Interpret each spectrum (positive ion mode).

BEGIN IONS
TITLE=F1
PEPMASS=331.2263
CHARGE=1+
145.1010 999 C11H13+
331.2266 479 C21H31O3+ precursor
159.1172 337 C12H15+
171.1171 236 C13H15+
257.1906 182 C18H25O+
229.0746 162
131.0856 161 C10H11+
239.1787 147 C18H23+
183.1165 134 C14H15+
247.0852 86
119.0855 83 C9H11+
267.0895 78
105.0698 77 C8H9+
125.0955 72 C8H13O+
133.1016 67 C10H13+
157.1008 64 C12H13+
97.1018 64 C7H13+
143.0856 57 C11H11+
57.0340 52 C3H5O+
81.0699 51 C6H9+
117.0698 50 C9H9+
55.0546 49 C4H7+
END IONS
The ion is C21H31O3+. Estimated probability 0.99. Observed at 5.7 min.

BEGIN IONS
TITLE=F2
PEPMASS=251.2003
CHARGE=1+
81.0700 999 C6H9+
67.0544 821 C5H7+
95.0854 744 C7H11+
251.2002 537 C16H27O2+ precursor
109.1009 380 C8H13+
121.1009 345 C9H13+
135.1167 300 C10H15+
93.0699 269 C7H9+
229.0740 225
107.0853 221 C8H11+
149.0962 208 C10H13O+
123.1167 191 C9H15+
79.0544 183 C6H7+
149.1328 160 C11H17+
163.1114 144 C11H15O+
181.1220 144 C11H17O2+
137.1322 141 C10H17+
145.1011 136
131.0850 122 C10H11+
159.1169 74
233.1904 70 C16H25O+
177.1276 62 C12H17O+
END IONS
The ion is C16H27O2+. Class: Fatty Acyls. Estimated probability 1.00. Observed at 5.7 min.

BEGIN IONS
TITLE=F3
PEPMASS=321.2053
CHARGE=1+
289.1792 999 C18H25O3+
321.2054 508 C19H29O4+ precursor
81.0701 267 C6H9+
93.0699 236 C7H9+
151.1117 230 C10H15O+
57.0340 226 C3H5O+
233.1539 215 C15H21O2+
261.1846 197 C17H25O2+
107.0854 190 C8H11+
109.0647 190 C7H9O+
95.0855 180 C7H11+
83.0493 180 C5H7O+
111.0439 174 C6H7O2+
67.0545 170 C5H7+
135.0801 164 C9H11O+
79.0544 157 C6H7+
159.0803 153 C11H11O+
91.0541 143 C7H7+
107.0492 142 C7H7O+
119.0856 91 C9H11+
121.0652 86 C8H9O+
105.0699 82 C8H9+
END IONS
The ion is C19H29O4+. Estimated probability 1.00. Observed at 5.7 min.
Possible structures for C19H28O4 [M+H]+ (probability): CCC(=O)C=CC1=C(CCCCCCCC(=O)OC)C(=O)CC1 11% | CCC1=C(C=CC(=O)CCCCCCCC(=O)OC)CCC1=O 8% | something else 81%

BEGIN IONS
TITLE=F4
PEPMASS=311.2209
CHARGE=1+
111.0803 999 C7H11O+
55.0183 338 C3H3O+
311.2215 210 C18H31O4+ precursor
83.0856 139 C6H11+
55.0547 136 C4H7+
121.1011 122 C9H13+
293.2100 69 C18H29O3+
69.0701 65 C5H9+
81.0701 65 C6H9+
67.0546 58 C5H7+
93.0699 56 C7H9+
107.0853 46 C8H11+
167.1065 45 C10H15O2+
149.0964 45 C10H13O+
95.0855 38
139.1116 38
163.1116 37
112.0840 33
71.0494 29
79.0543 26
119.0854 26
109.1010 26
END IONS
The ion is C18H31O4+. Estimated probability 0.99. Observed at 5.8 min.

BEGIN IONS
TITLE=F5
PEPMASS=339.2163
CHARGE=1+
289.1788 999 C18H25O3+
159.0802 713 C11H11O+
271.1679 705
57.0339 562 C3H5O+
81.0699 530 C6H9+
109.0647 494 C7H9O+
233.1533 485 C15H21O2+
125.0598 387 C7H9O2+
321.2049 375 C19H29O4+
135.0802 366 C9H11O+
123.0801 357 C8H11O+
339.2185 325 C19H31O5+ precursor
97.0649 319 C6H9O+
79.0543 295 C6H7+
125.0958 279 C8H13O+
119.0853 275 C9H11+
107.0855 259 C8H11+
67.0545 252 C5H7+
121.1012 235 C9H13+
95.0854 231 C7H11+
93.0699 216 C7H9+
97.1011 192 C7H13+
END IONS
The ion is C19H31O5+. Estimated probability 1.00. Observed at 5.8 min.

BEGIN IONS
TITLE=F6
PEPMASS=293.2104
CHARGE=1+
293.2104 999 C18H29O3+ precursor
151.1116 517 C10H15O+
95.0490 111 C6H7O+
71.0857 95 C5H11+
177.1272 91 C12H17O+
275.1998 90 C18H27O2+
95.0854 82 C7H11+
81.0700 74 C6H9+
93.0698 67 C7H9+
99.0803 62 C6H11O+
67.0545 60 C5H7+
79.0543 53 C6H7+
55.0547 52 C4H7+
133.1010 51 C10H13+
81.0336 48 C5H5O+
149.0961 47 C10H13O+
119.0853 47 C9H11+
109.1011 44 C8H13+
107.0855 44 C8H11+
229.0739 43
91.0542 43 C7H7+
163.1114 42 C11H15O+
END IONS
The ion is C18H29O3+. Estimated probability 1.00. Observed at 5.8 min.

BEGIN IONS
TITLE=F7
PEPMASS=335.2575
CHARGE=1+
335.2580 999 C21H35O3+ precursor
81.0700 857 C6H9+
95.0854 804 C7H11+
67.0545 605 C5H7+
93.0698 459 C7H9+
109.1011 380 C8H13+
121.1011 360 C9H13+
107.0854 339 C8H11+
135.1167 301 C10H15+
243.2104 288 C18H27+
79.0543 278 C6H7+
57.0339 245 C3H5O+
261.2208 224 C18H29O+
133.1010 179 C10H13+
131.0854 174 C10H11+
123.1166 171 C9H15+
69.0702 170 C5H9+
119.0853 169 C9H11+
147.1167 161 C11H15+
145.1011 160 C11H13+
149.1325 160 C11H17+
173.1322 156 C13H17+
END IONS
The ion is C21H35O3+. Estimated probability 1.00. Observed at 5.8 min.

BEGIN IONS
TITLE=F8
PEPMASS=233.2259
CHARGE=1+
233.2261 999 C17H29+ precursor
81.0699 967 C6H9+
95.0855 921 C7H11+
67.0545 704 C5H7+
121.1011 703 C9H13+
135.1166 699 C10H15+
109.1010 409 C8H13+
93.0700 339 C7H9+
149.1323 291 C11H17+
123.1169 236 C9H15+
107.0855 201 C8H11+
151.1483 197 C11H19+
79.0544 177 C6H7+
137.1322 171 C10H17+
69.0702 146 C5H9+
83.0855 140 C6H11+
131.0852 130
91.0542 127 C7H7+
119.0854 124 C9H11+
163.1480 75 C12H19+
55.0547 70 C4H7+
133.1012 68 C10H13+
END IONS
The ion is C17H29+. Estimated probability 1.00. Observed at 5.8 min.

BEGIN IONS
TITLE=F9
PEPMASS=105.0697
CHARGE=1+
105.0698 999 C8H9+ precursor
79.0544 263 C6H7+
103.0542 171
53.0391 76 C4H5+
95.0490 40
64.9275 31
58.0655 22
65.0389 21 C5H5+
97.0079 5
END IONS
The ion is C8H9+. Estimated probability 1.00. Observed at 5.8 min.

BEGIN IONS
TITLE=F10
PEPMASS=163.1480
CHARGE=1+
121.1010 999 C9H13+
93.0698 932 C7H9+
113.9636 898
163.1482 861 C12H19+ precursor
107.0854 850 C8H11+
79.0543 810 C6H7+
81.0699 460 C6H9+
95.0854 430 C7H11+
131.9743 312
67.0545 262 C5H7+
72.9373 253
121.9567 236
91.0540 223 C7H7+
140.9724 159
100.0242 144
135.1166 140 C10H15+
145.1010 129
107.0490 112
140.9841 105
69.0701 90 C5H9+
121.0647 86
90.9476 55
END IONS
The ion is C12H19+. Estimated probability 0.99. Observed at 5.9 min.

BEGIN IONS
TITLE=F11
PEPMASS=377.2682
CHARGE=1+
377.2691 999 C23H37O4+ precursor
285.2206 928 C20H29O+
131.0854 634 C10H11+
267.2114 380 C20H27+
243.2099 322 C18H27+
201.1641 313 C15H21+
145.1009 307 C11H13+
81.0700 276 C6H9+
117.0695 260 C9H9+
105.0697 237 C8H9+
119.0855 237 C9H11+
183.1168 232 C14H15+
67.0544 227 C5H7+
133.1009 222 C10H13+
257.2267 222 C19H29+
159.1168 209 C12H15+
187.1121 206 C13H15O+
173.1327 199 C13H17+
91.0541 197 C7H7+
95.0857 190 C7H11+
171.1172 189 C13H15+
157.1011 183 C12H13+
END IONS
The ion is C23H37O4+. Estimated probability 0.99. Observed at 5.9 min.

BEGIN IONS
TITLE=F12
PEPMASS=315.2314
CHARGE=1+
97.0647 999 C6H9O+
109.0647 737 C7H9O+
315.2314 606 C21H31O2+ precursor
297.2206 98 C21H29O+
123.0804 78 C8H11O+
159.1165 42 C12H15+
95.0853 40 C7H11+
145.1009 38 C11H13+
81.0699 38 C6H9+
279.2104 37 C21H27+
173.1325 34 C13H17+
98.0680 22
255.2102 21 C19H27+
119.0854 21 C9H11+
END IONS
[M+H]+, C21H30O2, CC(=O)C1CCC2C3CCC4=CC(=O)CCC4(C)C3CCC12C, progesterone [level 2] Could also be CC(=O)C1CCC2C3CC=C4CC(=O)CCC4(C)C3CCC12C. Belongs to Lipids and lipid-like molecules / Steroids and steroid derivatives. Observed at 5.9 min.

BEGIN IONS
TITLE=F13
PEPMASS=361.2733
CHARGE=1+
67.0545 999 C5H7+
81.0700 901 C6H9+
91.0542 877 C7H7+
95.0855 836 C7H11+
93.0698 813 C7H9+
79.0543 723 C6H7+
119.0855 699 C9H11+
105.0698 582 C8H9+
133.1011 507 C10H13+
69.0702 479 C5H9+
107.0855 442 C8H11+
121.1010 375 C9H13+
129.0545 372 C6H9O3+
57.0339 349 C3H5O+
131.0853 318 C10H11+
361.2728 293 C23H37O3+ precursor
55.0547 269 C4H7+
117.0697 267 C9H9+
109.1010 265 C8H13+
97.0646 261 C6H9O+
203.1791 256 C15H23+
145.1010 187 C11H13+
END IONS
The ion is C23H37O3+. Estimated probability 1.00. Observed at 5.9 min.

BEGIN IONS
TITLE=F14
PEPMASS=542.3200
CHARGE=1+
146.9815 999 C2H5NaO4P+
483.2485 370 C23H41NaO7P+
86.0964 302 C5H12N+
337.2723 225 C21H37O3+
184.0731 80
81.0699 76 C6H9+
95.0853 61 C7H11+
67.0545 45 C5H7+
104.1074 44 C5H14NO+
208.1491 44
186.7764 42
273.0619 37
69.0701 36
276.9066 36
183.1910 36
338.2805 34
407.8447 34
75.9697 28
END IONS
Ion C26H50NNaO7P+, likely [M+Na]+ of C26H50NO7P; structure open. Class: Glycerophospholipids. Estimated probability 0.95. Observed at 5.9 min.

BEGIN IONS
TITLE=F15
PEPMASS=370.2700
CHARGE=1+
277.2162 999 C18H29O2+
81.0699 861 C6H9+
95.0854 831 C7H11+
93.0699 690 C7H9+
67.0546 636 C5H7+
71.0858 508 C5H11+
99.0803 508 C6H11O+
109.1011 487 C8H13+
83.0856 466 C6H11+
133.1007 448 C10H13+
151.1118 422 C10H15O+
105.0699 404 C8H9+
278.2188 390
107.0855 386 C8H11+
69.0702 362 C5H9+
135.1162 362 C10H15+
259.2054 356 C18H27O+
121.1010 333 C9H13+
147.1166 323 C11H15+
79.0543 308 C6H7+
119.0855 301 C9H11+
97.1011 287 C7H13+
END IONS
Ion C19H36N3O4+; neutral C19H35N3O4, RDBE 4; structure open. Observed at 5.9 min.

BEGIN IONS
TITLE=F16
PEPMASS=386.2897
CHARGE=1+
368.2791 999 C21H38NO4+
269.1740 466 C15H25O4+
81.0699 300 C6H9+
93.0698 270 C7H9+
67.0545 233 C5H7+
294.2421 197 C18H32NO2+
107.0854 150 C8H11+
276.2315 149 C18H30NO+
79.0543 147 C6H7+
149.1323 139 C11H17+
71.0857 134 C5H11+
95.0854 134 C7H11+
99.0803 127 C6H11O+
386.2897 125 C21H40NO5+ precursor
268.1903 121 C15H26NO3+
369.2824 118
121.1011 115 C9H13+
69.0701 102 C5H9+
286.2005 97 C15H28NO4+
194.1537 96 C12H20NO+
91.0541 93 C7H7+
151.1115 92 C10H15O+
END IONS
Ion C21H40NO5+, likely [M+H]+ of C21H39NO5; structure open. Estimated probability 0.83. Observed at 6.0 min.

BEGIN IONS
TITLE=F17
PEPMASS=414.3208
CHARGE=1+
119.0854 999 C9H11+
269.1739 550 C15H25O4+
314.2321 356 C17H32NO4+
81.0700 341 C6H9+
93.0698 304 C7H9+
67.0546 263 C5H7+
179.1427 242 C12H19O+
351.2517 233 C21H35O4+
95.0853 223 C7H11+
71.0857 191 C5H11+
277.2154 173
149.1323 167 C11H17+
135.1169 164 C10H15+
107.0855 163 C8H11+
79.0544 149 C6H7+
121.1010 135 C9H13+
99.0803 129 C6H11O+
91.0543 120 C7H7+
133.1010 120 C10H13+
95.0490 115 C6H7O+
414.3205 113 C23H44NO5+ precursor
83.0855 113 C6H11+
END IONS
The ion is C23H44NO5+. Estimated probability 0.96. Observed at 6.0 min.

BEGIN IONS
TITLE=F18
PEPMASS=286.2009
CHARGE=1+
268.1902 999 C15H26NO3+
194.1536 889 C12H20NO+
286.2003 750 C15H28NO4+ precursor
56.0499 508 C3H6N+
81.0700 271 C6H9+
67.0545 182 C5H7+
93.0700 157 C7H9+
212.1642 154 C12H22NO2+
149.1327 132 C11H17+
159.1168 124 C12H15+
79.0543 118 C6H7+
107.0854 113 C8H11+
250.1799 112 C15H24NO2+
95.0854 110 C7H11+
70.0291 109 C3H4NO+
96.0809 108 C6H10N+
131.0855 94 C10H11+
82.0653 92 C5H8N+
133.1013 89 C10H13+
91.0539 79 C7H7+
117.0697 77 C9H9+
177.1270 77 C12H17O+
END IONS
The ion is C15H28NO4+. Estimated probability 0.99. Observed at 6.0 min.

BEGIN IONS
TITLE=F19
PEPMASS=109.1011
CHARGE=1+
67.0545 999 C5H7+
109.1011 747 C8H13+ precursor
81.0699 263 C6H9+
87.0040 153
55.0547 72 C4H7+
79.0543 46 C6H7+
107.0855 33
69.0702 33
77.9989 32
65.0389 28
END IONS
The ion is C8H13+. Estimated probability 1.00. Observed at 6.0 min.

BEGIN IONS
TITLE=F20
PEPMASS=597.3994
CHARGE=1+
109.1010 999 C8H13+
229.1434 954 C12H21O4+
67.0545 618 C5H7+
173.1171 526 C9H17O3+
81.0703 308 C6H9+
95.0856 240 C7H11+
107.0858 228 C8H11+
93.0702 226 C7H9+
351.2542 221
125.0962 141 C8H13O+
83.0857 134 C6H11+
227.1281 125 C12H19O4+
189.1131 125
119.0856 120 C9H11+
121.1016 116 C9H13+
277.2167 107 C18H29O2+
69.0703 88 C5H9+
133.1020 87 C10H13+
97.1013 86 C7H13+
179.1422 84 C12H19O+
161.1329 84 C12H17+
99.0804 82 C6H11O+
END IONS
The ion is C33H57O9+. Estimated probability 0.92. Observed at 6.0 min.

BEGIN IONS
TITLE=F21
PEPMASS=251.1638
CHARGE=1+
251.1637 999 C15H23O3+ precursor
81.0700 642 C6H9+
67.0545 530 C5H7+
159.1168 512 C12H15+
93.0698 487 C7H9+
95.0855 297 C7H11+
79.0543 279 C6H7+
135.1167 254 C10H15+
131.0854 248 C10H11+
91.0542 217 C7H7+
107.0854 212 C8H11+
149.1323 208 C11H17+
117.0696 192 C9H9+
177.1274 148 C12H17O+
233.1537 129 C15H21O2+
133.1009 125 C10H13+
57.0340 120 C3H5O+
105.0696 114 C8H9+
153.0905 103 C9H13O2+
215.1433 102 C15H19O+
229.0748 101
95.0490 96 C6H7O+
END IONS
The ion is C15H23O3+. Estimated probability 1.00. Observed at 6.0 min.

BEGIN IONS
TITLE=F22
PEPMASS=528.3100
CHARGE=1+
387.2891 999 C25H39O3+
67.0546 275 C5H7+
81.0700 222 C6H9+
95.0854 218 C7H11+
91.0544 197 C7H7+
93.0700 183 C7H9+
79.0544 169 C6H7+
105.0699 142 C8H9+
119.0857 104 C9H11+
133.1009 103 C10H13+
107.0856 66 C8H11+
57.0339 59 C3H5O+
131.0854 58 C10H11+
388.2919 55
121.1009 53 C9H13+
145.1015 47 C11H13+
69.0703 41 C5H9+
159.1173 37
117.0699 37
147.1162 36
427.1058 33
109.1012 32
END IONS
Fragments are those of a lysophosphatidylethanolamine. Mass fits LPE 22:5, C27H46NO7P, as [M+H]+. Double-bond position and branching are not determined. Observed at 6.0 min.

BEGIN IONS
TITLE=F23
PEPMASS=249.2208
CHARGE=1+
249.2209 999 C17H29O+ precursor
95.0855 415 C7H11+
81.0699 399 C6H9+
151.1118 305 C10H15O+
67.0546 269 C5H7+
81.0337 233 C5H5O+
95.0490 229 C6H7O+
69.0703 217 C5H9+
93.0699 211 C7H9+
109.1013 196 C8H13+
121.1014 181 C9H13+
133.1008 172 C10H13+
79.0543 170 C6H7+
231.2120 165
107.0858 142 C8H11+
105.0702 126 C8H9+
135.1171 125 C10H15+
119.0858 124 C9H11+
165.1275 117 C11H17O+
55.0549 108 C4H7+
97.1015 102 C7H13+
83.0860 100 C6H11+
END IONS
The ion is C17H29O+. Estimated probability 1.00. Observed at 6.1 min.

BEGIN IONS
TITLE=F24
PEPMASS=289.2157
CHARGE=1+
289.2158 999 C19H29O2+ precursor
105.0699 383 C8H9+
133.1012 375 C10H13+
147.1167 334 C11H15+
119.0856 302 C9H11+
145.1011 260 C11H13+
81.0700 211 C6H9+
257.1892 190 C18H25O+
161.1327 180 C12H17+
95.0854 180 C7H11+
93.0698 179 C7H9+
107.0855 171 C8H11+
131.0852 162 C10H11+
91.0541 157 C7H7+
69.0701 149 C5H9+
159.1169 146 C12H15+
135.0803 141 C9H11O+
79.0543 137 C6H7+
261.2208 133 C18H29O+
67.0545 121 C5H7+
55.0546 111 C4H7+
121.1013 106 C9H13+
END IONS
The ion is C19H29O2+. Estimated probability 1.00. Observed at 6.1 min.

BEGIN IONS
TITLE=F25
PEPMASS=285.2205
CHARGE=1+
285.2205 999 C20H29O+ precursor
129.0697 423 C10H9+
131.0853 276 C10H11+
145.1013 245 C11H13+
157.1010 216 C12H13+
194.1540 200
93.0697 191 C7H9+
183.1168 187 C14H15+
201.1278 181 C14H17O+
175.1478 165 C13H19+
267.2104 156 C20H27+
171.1170 98 C13H15+
197.1322 98 C15H17+
83.0855 91 C6H11+
169.1011 80 C13H13+
95.0854 76 C7H11+
79.0545 75 C6H7+
268.1895 75
81.0699 74 C6H9+
117.0699 73 C9H9+
173.1317 70 C13H17+
67.0547 69 C5H7+
END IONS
The ion is C20H29O+. Estimated probability 0.99. Observed at 6.1 min.

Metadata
Organism: Mus musculus
Mass spectrometer: Q Exactive
Study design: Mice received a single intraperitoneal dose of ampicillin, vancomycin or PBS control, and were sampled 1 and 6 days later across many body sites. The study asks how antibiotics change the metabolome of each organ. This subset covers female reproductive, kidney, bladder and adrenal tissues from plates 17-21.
Extract: methanol-water (1:1)
Method: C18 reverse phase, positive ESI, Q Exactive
Material: ovary
Sex: female
Project: ABX 3D Mouse Plates 17-21
Repository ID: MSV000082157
